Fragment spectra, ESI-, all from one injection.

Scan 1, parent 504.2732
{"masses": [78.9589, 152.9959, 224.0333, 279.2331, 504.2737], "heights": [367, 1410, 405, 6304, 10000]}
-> Ion C24H43NO8P-, likely [M-H]- of C24H44NO8P; structure open. Likely class: Glycerophospholipids. Confidence 0.99.
Assigned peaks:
- m/z 78.9589 O3P-
- m/z 152.9959 C3H6O5P-
- m/z 224.0333 C6H11NO6P-
- m/z 279.2331 C18H31O2-
- m/z 504.2737 C24H43NO8P- precursor
Chance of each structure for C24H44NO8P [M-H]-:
- CCCCCC=CCC=CCCCCCCCC(=O)OCC(O)COP(=O)(O)OCCNC=O (in silico) (0.18)
- CCCCC=CCC=CCCCCCCCC(=O)NCCOP(=O)(O)OCC(O)COC(C)=O (0.06)
- something else (0.76)

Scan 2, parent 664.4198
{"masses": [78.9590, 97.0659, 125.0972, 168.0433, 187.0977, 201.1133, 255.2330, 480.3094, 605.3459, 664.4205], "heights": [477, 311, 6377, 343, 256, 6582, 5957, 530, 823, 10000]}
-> Composition C33H63NO10P-; not identified further. Likely class: Glycerophospholipids. Confidence 1.00.
Assigned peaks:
- m/z 78.9590 O3P-
- m/z 97.0659 C6H9O-
- m/z 125.0972 C8H13O-
- m/z 168.0433 C4H11NO4P-
- m/z 201.1133 C10H17O4-
- m/z 255.2330 C16H31O2-
- m/z 480.3094 C23H47NO7P- (loss of C10H16O3)
- m/z 605.3459 C30H54O10P- (loss of C3H9N)
- m/z 664.4205 C33H63NO10P- precursor

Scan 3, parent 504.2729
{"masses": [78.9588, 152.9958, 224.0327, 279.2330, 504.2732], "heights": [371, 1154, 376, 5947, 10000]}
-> Ion C24H43NO8P-, likely [M-H]- of C24H44NO8P; structure open. Likely class: Glycerophospholipids. Confidence 0.99.
Assigned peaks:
- m/z 78.9588 O3P-
- m/z 152.9958 C3H6O5P-
- m/z 224.0327 C6H11NO6P-
- m/z 279.2330 C18H31O2-
- m/z 504.2732 C24H43NO8P- precursor
Chance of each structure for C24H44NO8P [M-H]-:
- CCCCCC=CCC=CCCCCCCCC(=O)OCC(O)COP(=O)(O)OCCNC=O (in silico) (0.18)
- CCCCC=CCC=CCCCCCCCC(=O)NCCOP(=O)(O)OCC(O)COC(C)=O (0.06)
- something else (0.76)

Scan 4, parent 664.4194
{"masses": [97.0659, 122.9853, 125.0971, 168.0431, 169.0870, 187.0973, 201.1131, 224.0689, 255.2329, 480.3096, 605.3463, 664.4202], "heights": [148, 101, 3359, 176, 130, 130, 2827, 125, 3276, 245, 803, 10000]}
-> Composition C33H63NO10P-; not identified further. Likely class: Glycerophospholipids. Confidence 1.00.
Assigned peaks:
- m/z 97.0659 C6H9O-
- m/z 125.0971 C8H13O-
- m/z 168.0431 C4H11NO4P-
- m/z 201.1131 C10H17O4-
- m/z 255.2329 C16H31O2-
- m/z 480.3096 C23H47NO7P- (loss of C10H16O3)
- m/z 605.3463 C30H54O10P- (loss of C3H9N)
- m/z 664.4202 C33H63NO10P- precursor

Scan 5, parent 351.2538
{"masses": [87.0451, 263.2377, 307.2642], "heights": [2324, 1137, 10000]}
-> Ion C21H35O4-, likely [M-H]- of C21H36O4; structure open. Confidence 0.98.
Assigned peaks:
- m/z 87.0451 C4H7O2-
- m/z 263.2377 C18H31O- (loss of C3H4O3)
- m/z 307.2642 C20H35O2- (loss of CO2)

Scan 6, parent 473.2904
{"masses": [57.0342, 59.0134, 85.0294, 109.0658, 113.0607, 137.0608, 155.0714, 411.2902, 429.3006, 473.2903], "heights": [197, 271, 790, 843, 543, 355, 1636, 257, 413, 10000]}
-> Composition C28H41O6-; not identified further. Likely class: Organooxygen compounds. Confidence 1.00.
Assigned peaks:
- m/z 57.0342 C3H5O-
- m/z 59.0134 C2H3O2-
- m/z 85.0294 C4H5O2-
- m/z 109.0658 C7H9O-
- m/z 113.0607 C6H9O2-
- m/z 137.0608 C8H9O2-
- m/z 155.0714 C8H11O3-
- m/z 411.2902 C27H39O3- (loss of CH2O3)
- m/z 429.3006 C27H41O4- (loss of CO2)
- m/z 473.2903 C28H41O6- precursor

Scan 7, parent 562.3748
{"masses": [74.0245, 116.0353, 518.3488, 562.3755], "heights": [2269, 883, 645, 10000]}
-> Ion C32H52NO7-, likely [M-H]- of C32H53NO7; structure open. Likely class: Steroids and steroid derivatives. Confidence 0.98.
Assigned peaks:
- m/z 74.0245 C2H4NO2-
- m/z 116.0353 C4H6NO3-
- m/z 518.3488 C30H48NO6- (loss of C2H4O)
- m/z 562.3755 C32H52NO7- precursor

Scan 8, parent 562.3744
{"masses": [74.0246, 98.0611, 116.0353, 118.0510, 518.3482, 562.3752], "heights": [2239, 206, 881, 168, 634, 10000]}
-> Ion C32H52NO7-, likely [M-H]- of C32H53NO7; structure open. Likely class: Steroids and steroid derivatives. Confidence 0.98.
Assigned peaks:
- m/z 74.0246 C2H4NO2-
- m/z 98.0611 C5H8NO-
- m/z 116.0353 C4H6NO3-
- m/z 118.0510 C4H8NO3-
- m/z 518.3482 C30H48NO6- (loss of C2H4O)
- m/z 562.3752 C32H52NO7- precursor

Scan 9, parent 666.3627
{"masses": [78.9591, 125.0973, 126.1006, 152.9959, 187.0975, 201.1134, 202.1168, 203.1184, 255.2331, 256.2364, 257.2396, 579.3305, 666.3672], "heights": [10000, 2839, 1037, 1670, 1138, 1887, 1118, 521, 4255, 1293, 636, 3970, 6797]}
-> No confident match or formula.

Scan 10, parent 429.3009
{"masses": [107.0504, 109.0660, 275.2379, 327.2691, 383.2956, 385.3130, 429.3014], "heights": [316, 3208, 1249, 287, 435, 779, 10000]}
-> Composition C27H41O4-; not identified further. Confidence 1.00.
Assigned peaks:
- m/z 107.0504 C7H7O-
- m/z 109.0660 C7H9O-
- m/z 275.2379 C19H31O- (loss of C8H10O3)
- m/z 327.2691 C23H35O- (loss of C4H6O3)
- m/z 383.2956 C26H39O2- (loss of CH2O2)
- m/z 429.3014 C27H41O4- precursor

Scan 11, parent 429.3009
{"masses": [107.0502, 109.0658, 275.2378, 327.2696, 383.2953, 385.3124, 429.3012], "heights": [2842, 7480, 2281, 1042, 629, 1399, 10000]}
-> Composition C27H41O4-; not identified further. Confidence 1.00.
Assigned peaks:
- m/z 107.0502 C7H7O-
- m/z 109.0658 C7H9O-
- m/z 275.2378 C19H31O- (loss of C8H10O3)
- m/z 327.2696 C23H35O- (loss of C4H6O3)
- m/z 383.2953 C26H39O2- (loss of CH2O2)
- m/z 385.3124 C26H41O2- (loss of CO2)
- m/z 429.3012 C27H41O4- precursor

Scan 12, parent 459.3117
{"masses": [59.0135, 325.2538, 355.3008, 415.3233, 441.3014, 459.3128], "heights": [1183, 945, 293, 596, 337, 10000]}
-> Composition C28H43O5-; not identified further. Confidence 1.00.
Assigned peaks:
- m/z 59.0135 C2H3O2-
- m/z 325.2538 C23H33O- (loss of C5H10O4)
- m/z 355.3008 C25H39O- (loss of C3H4O4)
- m/z 415.3233 C27H43O3- (loss of CO2)
- m/z 441.3014 C28H41O4- (loss of H2O)
- m/z 459.3128 C28H43O5- precursor
